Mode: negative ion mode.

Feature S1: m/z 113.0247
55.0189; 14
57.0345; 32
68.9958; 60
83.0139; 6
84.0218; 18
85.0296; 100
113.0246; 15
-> C5H5O3-; most likely C5H6O3 as [M-H]-. No structure assigned. Estimated probability 0.96.
Ranked candidates for C5H6O3 [M-H]-: CC1=C(O)C(=O)CO1: 37%; 2-hydroxypent-2-enedial, O=CCC=C(O)C=O: 12%; 2-hydroxy-5-methylfuran-3-one, CC1=CC(=O)C(O)O1: 4%; not listed: 47%

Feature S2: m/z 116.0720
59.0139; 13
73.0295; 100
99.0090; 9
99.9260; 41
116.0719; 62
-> C5H10NO2-; most likely C5H11NO2 as [M-H]-. No structure assigned. Class: Carboxylic acids and derivatives. Estimated probability 0.95.
Ranked candidates for C5H11NO2 [M-H]-: VALINE, CC(C)C(N)C(=O)O: 10%; not listed: 90%

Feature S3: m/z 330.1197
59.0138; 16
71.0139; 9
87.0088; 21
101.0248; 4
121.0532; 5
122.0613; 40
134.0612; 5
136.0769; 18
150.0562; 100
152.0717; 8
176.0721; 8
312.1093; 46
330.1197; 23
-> C14H20NO8-; most likely C14H21NO8 as [M-H]-. No structure assigned. Class: Pyridines and derivatives. Estimated probability 0.98.
Ranked candidates for C14H21NO8 [M-H]-: Pyridoxine + O-Hex, Cc1ncc(COC2OC(CO)C(O)C(O)C2O)c(CO)c1O: 26%; Cc1ncc(COC2(CO)OC(CO)C(O)C2O)c(CO)c1O: 12%; Cc1ncc(COCC2OC(O)C(O)C(O)C2O)c(CO)c1O: 7%; not listed: 55%

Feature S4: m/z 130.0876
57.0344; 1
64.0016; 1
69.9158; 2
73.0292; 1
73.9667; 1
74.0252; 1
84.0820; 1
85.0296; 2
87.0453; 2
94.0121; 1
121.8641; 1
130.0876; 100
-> The ion is C6H12NO2-. Class: Carboxylic acids and derivatives. Estimated probability 0.98.

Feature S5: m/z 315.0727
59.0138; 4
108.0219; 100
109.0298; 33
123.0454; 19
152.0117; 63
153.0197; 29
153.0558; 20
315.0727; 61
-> C13H15O9-; most likely C13H16O9 as [M-H]-. No structure assigned. Class: Organooxygen compounds. Estimated probability 0.98.
Ranked candidates for C13H16O9 [M-H]-: gentisic acid 5-O-beta-glucoside, O=C(O)c1cc(OC2OC(CO)C(O)C(O)C2O)ccc1O: 15%; Protocatechuic acid 4-O-beta-glucoside, O=C(O)c1ccc(OC2OC(CO)C(O)C(O)C2O)c(O)c1: 4%; 2,3-dihydroxybenzoic acid 3-O-glucoside, O=C(O)c1cccc(OC2OC(CO)C(O)C(O)C2O)c1O: 3%; 2,5-dihydroxybenzoic acid 2-O-glucoside, O=C(O)c1cc(O)ccc1OC1OC(CO)C(O)C(O)C1O: 3%; not listed: 75%

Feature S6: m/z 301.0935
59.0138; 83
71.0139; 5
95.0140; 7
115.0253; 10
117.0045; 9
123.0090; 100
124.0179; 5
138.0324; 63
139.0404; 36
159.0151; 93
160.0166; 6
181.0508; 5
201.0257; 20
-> C13H17O8-; most likely C13H18O8 as [M-H]-. No structure assigned. Class: Organooxygen compounds. Estimated probability 0.93.
Ranked candidates for C13H18O8 [M-H]-: Tachioside, COc1cc(OC2OC(CO)C(O)C(O)C2O)ccc1O: 17%; Methoxybenzenediol + O-Hex, COc1cc(O)ccc1OC1OC(CO)C(O)C(O)C1O: 5%; not listed: 78%

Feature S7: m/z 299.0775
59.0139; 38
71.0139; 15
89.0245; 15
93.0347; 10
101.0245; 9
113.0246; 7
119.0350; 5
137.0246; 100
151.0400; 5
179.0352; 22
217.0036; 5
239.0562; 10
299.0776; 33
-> The ion is C13H15O8-. Estimated probability 1.00.

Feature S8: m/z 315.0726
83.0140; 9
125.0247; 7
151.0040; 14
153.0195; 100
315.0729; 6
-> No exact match. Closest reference: garcimangosone D, O=C(c1ccccc1)c1c(O)cc(O)cc1OC1OC(CO)C(O)C(O)C1O ([M-H]- 391.1035), shifted by -76.0313 (-C6H4). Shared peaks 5, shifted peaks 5. Likely C13H16O9, observed as [M-H]-. The link is tentative.

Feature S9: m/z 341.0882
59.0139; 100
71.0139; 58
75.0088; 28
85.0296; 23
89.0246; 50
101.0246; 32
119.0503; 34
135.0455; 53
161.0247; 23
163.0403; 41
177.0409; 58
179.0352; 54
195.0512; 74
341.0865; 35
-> The ion is C15H17O9-. Estimated probability 0.99.

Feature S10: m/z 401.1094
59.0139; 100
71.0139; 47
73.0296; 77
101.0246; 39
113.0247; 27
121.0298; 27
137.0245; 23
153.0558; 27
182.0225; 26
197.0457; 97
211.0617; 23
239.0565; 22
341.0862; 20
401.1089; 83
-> The ion is C17H21O11-. Estimated probability 0.99.

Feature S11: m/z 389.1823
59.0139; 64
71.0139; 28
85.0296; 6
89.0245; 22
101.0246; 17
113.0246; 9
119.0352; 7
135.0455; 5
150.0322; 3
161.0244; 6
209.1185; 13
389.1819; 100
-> C18H29O9-; most likely C18H30O9 as [M-H]-. No structure assigned. Estimated probability 0.95.

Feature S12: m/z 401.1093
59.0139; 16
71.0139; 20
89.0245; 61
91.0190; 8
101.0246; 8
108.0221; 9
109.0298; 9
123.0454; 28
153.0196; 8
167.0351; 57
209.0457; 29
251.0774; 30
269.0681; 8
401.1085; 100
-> C17H21O11-; most likely C17H22O11 as [M-H]-. No structure assigned. Estimated probability 0.99.

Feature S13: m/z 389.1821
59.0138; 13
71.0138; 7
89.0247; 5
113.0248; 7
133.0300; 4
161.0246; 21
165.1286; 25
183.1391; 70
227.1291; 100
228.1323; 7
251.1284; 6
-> C18H29O9-; most likely C18H30O9 as [M-H]-. No structure assigned. Estimated probability 0.98.

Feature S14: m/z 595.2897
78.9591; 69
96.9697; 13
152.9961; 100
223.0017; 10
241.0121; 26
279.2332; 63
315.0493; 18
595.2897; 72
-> lysophosphatidylinositol; LPI 18:2; C27H49O12P; [M-H]-.

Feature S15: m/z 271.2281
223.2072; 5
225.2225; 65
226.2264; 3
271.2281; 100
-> The ion is C16H31O3-. Estimated probability 1.00.

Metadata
MS platform: Q Exactive Orbitrap
